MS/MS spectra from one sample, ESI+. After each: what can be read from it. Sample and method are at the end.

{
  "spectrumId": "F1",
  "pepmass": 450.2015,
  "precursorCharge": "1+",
  "data": [[103.052, 147, "C3H7N2O2+"], [104.063, 94], [112.076, 180, "C6H10NO+"], [146.025, 445], [158.118, 147, "C8H16NO2+"], [163.051, 217, "C8H7N2O2+"], [171.149, 223, "C9H19N2O+"], [227.142, 185], [256.201, 106], [265.097, 999, "C16H13N2O2+"], [266.101, 184], [267.109, 103], [268.203, 184], [293.085, 111, "C18H13O4+"]]
}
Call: Ion C25H28N3O5+, likely [M+H]+ of C25H27N3O5; structure open. Eluted at 4.6 min.
Ranked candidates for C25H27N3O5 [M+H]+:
  O=C(O)C1CCC(CNC(=O)C(Cc2ccccc2)n2c(=O)[nH]c3ccccc3c2=O)CC1: 31%
  something else: 69%

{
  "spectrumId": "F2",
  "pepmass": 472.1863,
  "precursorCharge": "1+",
  "data": [[179.821, 150], [192.009, 146], [236.166, 251, "C14H22NO2+"], [239.075, 251], [240.077, 153], [246.119, 161], [249.121, 445], [249.154, 168], [261.048, 153], [275.855, 243], [288.130, 180, "C13H19N3NaO3+"], [290.181, 999], [291.180, 161], [371.184, 157]]
}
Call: Ion C25H27N3NaO5+, likely [M+Na]+ of C25H27N3O5; structure open. Another ion of the same compound would help confirm this. Eluted at 4.6 min.

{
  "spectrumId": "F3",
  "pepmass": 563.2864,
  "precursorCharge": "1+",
  "data": [[103.055, 34], [146.025, 135], [163.051, 73, "C8H7N2O2+"], [265.100, 999], [266.102, 194], [275.083, 22], [293.095, 192], [294.095, 36]]
}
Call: The ion is C31H39N4O6+. Class: Carboxylic acids and derivatives. Eluted at 4.9 min.

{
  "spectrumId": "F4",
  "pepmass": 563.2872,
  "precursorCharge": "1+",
  "data": [[103.054, 29], [146.024, 95], [163.051, 51, "C8H7N2O2+"], [265.100, 999], [266.102, 194], [275.082, 21], [293.094, 193], [294.097, 38]]
}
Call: The ion is C31H39N4O6+. Class: Carboxylic acids and derivatives. Eluted at 4.9 min.

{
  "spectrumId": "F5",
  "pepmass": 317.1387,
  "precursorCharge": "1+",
  "data": [[103.058, 27], [107.050, 25], [116.058, 26], [119.082, 37], [141.070, 29], [144.058, 139], [147.081, 48, "C10H11O+"], [148.080, 45], [159.077, 35], [160.055, 49], [175.075, 147, "C11H11O2+"], [203.072, 999, "C12H11O3+"], [204.071, 113], [205.075, 29]]
}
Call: Ion C18H21O5+, likely [M+H]+ of C18H20O5; structure open. Class: Coumarins and derivatives. Eluted at 5.4 min.

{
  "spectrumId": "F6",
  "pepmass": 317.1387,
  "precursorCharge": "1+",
  "data": [[115.053, 25], [119.085, 40], [132.057, 37], [144.057, 35], [147.081, 71, "C10H11O+"], [160.054, 27], [175.076, 189, "C11H11O2+"], [176.079, 21], [203.072, 999, "C12H11O3+"], [204.075, 104]]
}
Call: Ion C18H21O5+, likely [M+H]+ of C18H20O5; structure open. Class: Coumarins and derivatives. Eluted at 5.4 min.

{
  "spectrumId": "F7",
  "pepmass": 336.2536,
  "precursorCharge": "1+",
  "data": [[101.063, 82], [109.102, 147, "C8H13+"], [119.088, 85, "C9H11+"], [131.878, 88], [134.108, 108], [137.097, 146, "C9H13O+"], [150.094, 87], [165.101, 102], [178.130, 92], [195.087, 283], [224.128, 999, "C12H18NO3+"], [225.133, 121], [241.078, 83], [336.256, 300, "C20H34NO3+ precursor"]]
}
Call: The ion is C20H34NO3+. Eluted at 7.1 min.

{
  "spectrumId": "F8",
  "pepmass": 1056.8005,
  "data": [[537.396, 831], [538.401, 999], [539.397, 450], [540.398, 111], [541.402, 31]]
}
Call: No confident match or formula. Eluted at 7.4 min.

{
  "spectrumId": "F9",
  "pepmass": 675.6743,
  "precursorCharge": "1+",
  "data": [[97.101, 120, "C7H13+"], [109.104, 125], [123.116, 117, "C9H15+"], [125.096, 113, "C8H13O+"], [135.117, 118, "C10H15+"], [149.133, 95, "C11H17+"], [163.147, 121, "C12H19+"], [184.172, 116, "C11H22NO+"], [212.203, 97, "C13H26NO+"], [303.305, 263, "C22H39+"], [321.317, 431, "C22H41O+"], [322.322, 115], [338.342, 999, "C22H44NO+"], [339.346, 365]]
}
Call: The ion is C44H87N2O2+. Eluted at 8.3 min.

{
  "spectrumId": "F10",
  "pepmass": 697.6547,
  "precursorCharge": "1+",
  "data": [[184.070, 34], [184.890, 42], [204.054, 40], [211.061, 38], [221.984, 34], [278.014, 34], [288.302, 36], [297.101, 34], [311.295, 158, "C20H39O2+"], [360.256, 41], [360.326, 999], [361.246, 36], [361.328, 268], [362.327, 37]]
}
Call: The ion is C44H86N2NaO2+. Another ion of the same compound would help confirm this. Eluted at 8.3 min.

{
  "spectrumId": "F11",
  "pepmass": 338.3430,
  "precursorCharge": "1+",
  "data": [[95.086, 421, "C7H11+"], [97.066, 351], [97.100, 396, "C7H13+"], [100.075, 711, "C5H10NO+"], [107.086, 469, "C8H11+"], [109.102, 609, "C8H13+"], [111.080, 559], [114.092, 451, "C6H12NO+"], [121.101, 999, "C9H13+"], [125.098, 532, "C8H13O+"], [128.106, 682, "C7H14NO+"], [135.117, 482, "C10H15+"], [139.112, 297, "C9H15O+"], [184.166, 329]]
}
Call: C22H43NO, [M+H]+: FA 22:1 amide or an isomer (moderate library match). Eluted at 8.3 min.

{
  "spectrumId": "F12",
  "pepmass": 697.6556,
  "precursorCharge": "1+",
  "data": [[151.110, 29], [158.962, 54], [162.911, 33], [217.987, 28], [221.990, 39], [226.954, 37], [252.881, 44], [311.295, 146, "C20H39O2+"], [360.325, 999], [361.327, 366], [362.327, 44], [429.088, 30], [445.672, 30], [650.400, 29]]
}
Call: The ion is C44H86N2NaO2+. Another ion of the same compound would help confirm this. Eluted at 8.3 min.

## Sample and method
Instrument: maXis
Preparation in this study: Compounds diluted from 10 mM DMSO stock to 10 µM in methanol; Kinetex C18 column, 7 min water-acetonitrile gradient with 0.1% formic acid; maXis qTOF, positive ESI, data-dependent MS/MS.
Method: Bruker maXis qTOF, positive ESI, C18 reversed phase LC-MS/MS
Run type: standard
Material: natural product library compound MLS002695239
Study: NIH Natural Products Library
